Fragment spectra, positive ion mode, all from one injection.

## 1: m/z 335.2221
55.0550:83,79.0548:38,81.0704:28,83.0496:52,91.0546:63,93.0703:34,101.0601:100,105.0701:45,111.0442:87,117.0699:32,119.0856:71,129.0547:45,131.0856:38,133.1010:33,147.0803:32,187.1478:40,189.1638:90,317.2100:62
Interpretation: Composition C20H31O4+; not identified further. Estimated probability 1.00. Observed at 2.5 min.
Fragment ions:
- 55.0550 C4H7+
- 79.0548 C6H7+
- 81.0704 C6H9+
- 83.0496 C5H7O+
- 91.0546 C7H7+
- 93.0703 C7H9+
- 101.0601 C5H9O2+
- 105.0701 C8H9+
- 111.0442 C6H7O2+
- 117.0699 C9H9+
- 119.0856 C9H11+
- 129.0547 C6H9O3+
- 131.0856 C10H11+
- 133.1010 C10H13+
- 147.0803 C10H11O+
- 187.1478 C14H19+
- 189.1638 C14H21+

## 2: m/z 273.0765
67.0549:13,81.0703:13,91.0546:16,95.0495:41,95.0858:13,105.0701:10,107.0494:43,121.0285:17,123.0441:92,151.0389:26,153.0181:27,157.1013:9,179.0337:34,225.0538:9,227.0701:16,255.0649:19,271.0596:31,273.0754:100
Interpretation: Likely formula C15H12O5 ([M+H]+, ion C15H13O5+). Likely class: Isoflavonoids. Estimated probability 0.91. Observed at 2.6 min.
Fragment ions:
- 67.0549 C5H7+
- 91.0546 C7H7+
- 95.0495 C6H7O+
- 105.0701 C8H9+
- 107.0494 C7H7O+
- 121.0285 C7H5O2+
- 123.0441 C7H7O2+
- 151.0389 C8H7O3+
- 153.0181 C7H5O4+
- 157.1013 C12H13+
- 179.0337 C9H7O4+ loss of C6H6O
- 227.0701 C14H11O3+ loss of CH2O2
- 255.0649 C15H11O4+ loss of H2O
- 273.0754 C15H13O5+ (precursor)
Ranked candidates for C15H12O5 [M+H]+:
- BIDD:ER0071, O=C1c2c(O)cc(O)cc2OCC1c1ccc(O)cc1, p=0.52
- 6-Hydroxydihydrodaidzein, O=C1c2cc(O)c(O)cc2OCC1c1ccc(O)cc1, p=0.18
- 8-Hydroxydihydrodaidzein, O=C1c2ccc(O)c(O)c2OCC1c1ccc(O)cc1, p=0.05
- 7,8-dihydroxy-3-(4-hydroxyphenyl)-3,4-dihydrochromen-2-one, O=C1Oc2c(ccc(O)c2O)CC1c1ccc(O)cc1, p=0.04
- something else, p=0.21

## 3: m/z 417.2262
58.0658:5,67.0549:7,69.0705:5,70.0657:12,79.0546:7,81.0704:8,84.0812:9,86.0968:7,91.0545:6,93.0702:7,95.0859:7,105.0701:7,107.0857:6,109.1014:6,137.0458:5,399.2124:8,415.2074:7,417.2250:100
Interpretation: Level 4: C23H27F3N4 | [M+H]+. Observed at 2.6 min.
Fragment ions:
- 58.0658 C3H8N+
- 67.0549 C5H7+
- 69.0705 C5H9+
- 70.0657 C4H8N+
- 79.0546 C6H7+
- 81.0704 C6H9+
- 84.0812 C5H10N+
- 86.0968 C5H12N+
- 91.0545 C7H7+
- 93.0702 C7H9+
- 95.0859 C7H11+
- 105.0701 C8H9+
- 107.0857 C8H11+
- 109.1014 C8H13+
- 417.2250 C23H28F3N4+ (precursor)

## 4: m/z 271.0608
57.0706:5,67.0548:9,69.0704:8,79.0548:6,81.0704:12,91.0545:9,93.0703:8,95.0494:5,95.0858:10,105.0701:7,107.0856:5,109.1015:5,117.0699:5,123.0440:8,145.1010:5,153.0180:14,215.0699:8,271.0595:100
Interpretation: Formula only (level 4): ion C15H11O5+; adduct uncertain. Observed at 2.6 min.
Fragment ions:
- 91.0545 C7H7+
- 123.0440 C7H7O2+
- 153.0180 C7H5O4+
- 215.0699 C13H11O3+ loss of C2O2
- 271.0595 C15H11O5+ (precursor)

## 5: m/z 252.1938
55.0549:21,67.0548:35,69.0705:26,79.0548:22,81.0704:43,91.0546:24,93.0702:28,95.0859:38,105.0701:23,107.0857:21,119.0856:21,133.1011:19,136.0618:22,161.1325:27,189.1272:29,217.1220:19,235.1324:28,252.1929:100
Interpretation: Composition C13H27NNaO2+; not identified further. This ion alone may not settle the call. Estimated probability 0.98. Observed at 2.6 min.
Fragment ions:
- 55.0549 C4H7+
- 67.0548 C5H7+
- 69.0705 C5H9+
- 79.0548 C6H7+
- 81.0704 C6H9+
- 91.0546 C7H7+
- 93.0702 C7H9+
- 95.0859 C7H11+
- 105.0701 C8H9+
- 107.0857 C8H11+
- 119.0856 C9H11+
- 133.1011 C10H13+
- 161.1325 C12H17+ loss of CH10NNaO2
- 252.1929 C13H27NNaO2+ (precursor)

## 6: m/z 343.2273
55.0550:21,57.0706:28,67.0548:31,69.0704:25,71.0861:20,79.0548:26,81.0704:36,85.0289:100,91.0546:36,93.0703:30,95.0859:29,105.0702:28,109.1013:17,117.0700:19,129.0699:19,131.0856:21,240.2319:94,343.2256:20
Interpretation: Composition C22H31O3+; not identified further. Estimated probability 0.99. Observed at 2.7 min.
Fragment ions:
- 55.0550 C4H7+
- 57.0706 C4H9+
- 67.0548 C5H7+
- 69.0704 C5H9+
- 71.0861 C5H11+
- 79.0548 C6H7+
- 81.0704 C6H9+
- 85.0289 C4H5O2+
- 91.0546 C7H7+
- 93.0703 C7H9+
- 95.0859 C7H11+
- 105.0702 C8H9+
- 109.1013 C8H13+
- 117.0700 C9H9+
- 129.0699 C10H9+
- 131.0856 C10H11+
- 343.2256 C22H31O3+ (precursor)

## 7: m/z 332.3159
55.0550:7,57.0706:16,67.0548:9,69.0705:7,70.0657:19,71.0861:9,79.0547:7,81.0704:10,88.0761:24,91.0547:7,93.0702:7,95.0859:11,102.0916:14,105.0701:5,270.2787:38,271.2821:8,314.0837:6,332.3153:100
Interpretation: Tentative composition C19H42NO3+. Estimated probability 0.75. Observed at 2.8 min.
Fragment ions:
- 55.0550 C4H7+
- 57.0706 C4H9+
- 67.0548 C5H7+
- 69.0705 C5H9+
- 71.0861 C5H11+
- 79.0547 C6H7+
- 81.0704 C6H9+
- 91.0547 C7H7+
- 93.0702 C7H9+
- 95.0859 C7H11+
- 105.0701 C8H9+
- 270.2787 C17H36NO+ loss of C2H6O2
- 332.3153 C19H42NO3+ (precursor)

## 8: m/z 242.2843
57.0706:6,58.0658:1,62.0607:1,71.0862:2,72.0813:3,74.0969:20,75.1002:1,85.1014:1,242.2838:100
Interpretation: Composition C16H36N+; not identified further. Likely class: Organonitrogen compounds. Estimated probability 1.00. Observed at 2.8 min.
Fragment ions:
- 57.0706 C4H9+
- 58.0658 C3H8N+
- 71.0862 C5H11+
- 72.0813 C4H10N+
- 74.0969 C4H12N+
- 85.1014 C6H13+
- 242.2838 C16H36N+ (precursor)
Ranked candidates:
- dodecyl-ethyl-dimethylazanium, CCCCCCCCCCCC[N+](C)(C)CC as [M]+, p=0.46
- N,N-diethyldodecan-1-amine, CCCCCCCCCCCCN(CC)CC as [M+H]+, p=0.07
- something else, p=0.47

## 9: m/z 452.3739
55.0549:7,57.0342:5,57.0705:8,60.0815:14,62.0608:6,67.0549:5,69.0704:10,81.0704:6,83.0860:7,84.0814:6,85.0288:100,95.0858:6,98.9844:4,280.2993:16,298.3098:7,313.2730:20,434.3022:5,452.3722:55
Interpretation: Composition C27H50NO4+; not identified further. Likely class: Fatty Acyls. Estimated probability 1.00. Observed at 3.1 min.
Fragment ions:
- 55.0549 C4H7+
- 57.0342 C3H5O+
- 57.0705 C4H9+
- 60.0815 C3H10N+
- 62.0608 C2H8NO+
- 67.0549 C5H7+
- 69.0704 C5H9+
- 81.0704 C6H9+
- 83.0860 C6H11+
- 84.0814 C5H10N+
- 85.0288 C4H5O2+
- 95.0858 C7H11+
- 452.3722 C27H50NO4+ (precursor)

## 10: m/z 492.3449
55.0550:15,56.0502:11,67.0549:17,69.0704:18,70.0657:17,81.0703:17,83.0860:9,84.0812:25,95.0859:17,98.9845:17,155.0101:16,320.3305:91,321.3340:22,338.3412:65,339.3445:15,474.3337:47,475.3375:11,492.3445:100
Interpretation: Composition C25H51NO6P+; not identified further. Likely class: Glycerophospholipids. Estimated probability 0.94. Observed at 3.1 min.
Fragment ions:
- 55.0550 C4H7+
- 56.0502 C3H6N+
- 67.0549 C5H7+
- 69.0704 C5H9+
- 70.0657 C4H8N+
- 81.0703 C6H9+
- 83.0860 C6H11+
- 84.0812 C5H10N+
- 95.0859 C7H11+
- 98.9845 H4O4P+
- 155.0101 C3H8O5P+
- 320.3305 C22H42N+
- 338.3412 C22H44NO+
- 474.3337 C25H49NO5P+ loss of H2O
- 492.3445 C25H51NO6P+ (precursor)

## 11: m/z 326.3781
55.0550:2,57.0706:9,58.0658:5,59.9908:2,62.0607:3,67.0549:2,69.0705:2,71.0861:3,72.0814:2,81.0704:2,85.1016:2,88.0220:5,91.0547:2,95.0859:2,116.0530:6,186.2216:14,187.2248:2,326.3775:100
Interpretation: Composition C22H48N+; not identified further. Likely class: Organonitrogen compounds. Estimated probability 0.90. Observed at 3.1 min.
Fragment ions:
- 55.0550 C4H7+
- 57.0706 C4H9+
- 58.0658 C3H8N+
- 69.0705 C5H9+
- 71.0861 C5H11+
- 72.0814 C4H10N+
- 85.1016 C6H13+
- 186.2216 C12H28N+
- 326.3775 C22H48N+ (precursor)

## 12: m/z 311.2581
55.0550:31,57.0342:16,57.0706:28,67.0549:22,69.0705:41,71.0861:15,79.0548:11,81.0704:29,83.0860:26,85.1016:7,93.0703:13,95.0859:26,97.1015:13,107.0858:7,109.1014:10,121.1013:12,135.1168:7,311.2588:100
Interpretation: Composition C19H35O3+; not identified further. Likely class: Glycerolipids. Estimated probability 1.00. Observed at 3.2 min.
Fragment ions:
- 55.0550 C4H7+
- 57.0342 C3H5O+
- 57.0706 C4H9+
- 67.0549 C5H7+
- 69.0705 C5H9+
- 71.0861 C5H11+
- 79.0548 C6H7+
- 81.0704 C6H9+
- 83.0860 C6H11+
- 85.1016 C6H13+
- 93.0703 C7H9+
- 95.0859 C7H11+
- 97.1015 C7H13+
- 107.0858 C8H11+
- 109.1014 C8H13+
- 121.1013 C9H13+
- 135.1168 C10H15+
- 311.2588 C19H35O3+ (precursor)

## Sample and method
Species: Mus musculus
MS platform: Q Exactive Plus
Run details: health: acute Chagas disease (T. cruzi infected); material: large intestine tissue; intestine segment position: C; treatment: carnitine; time: 10 days of treatment
Dataset: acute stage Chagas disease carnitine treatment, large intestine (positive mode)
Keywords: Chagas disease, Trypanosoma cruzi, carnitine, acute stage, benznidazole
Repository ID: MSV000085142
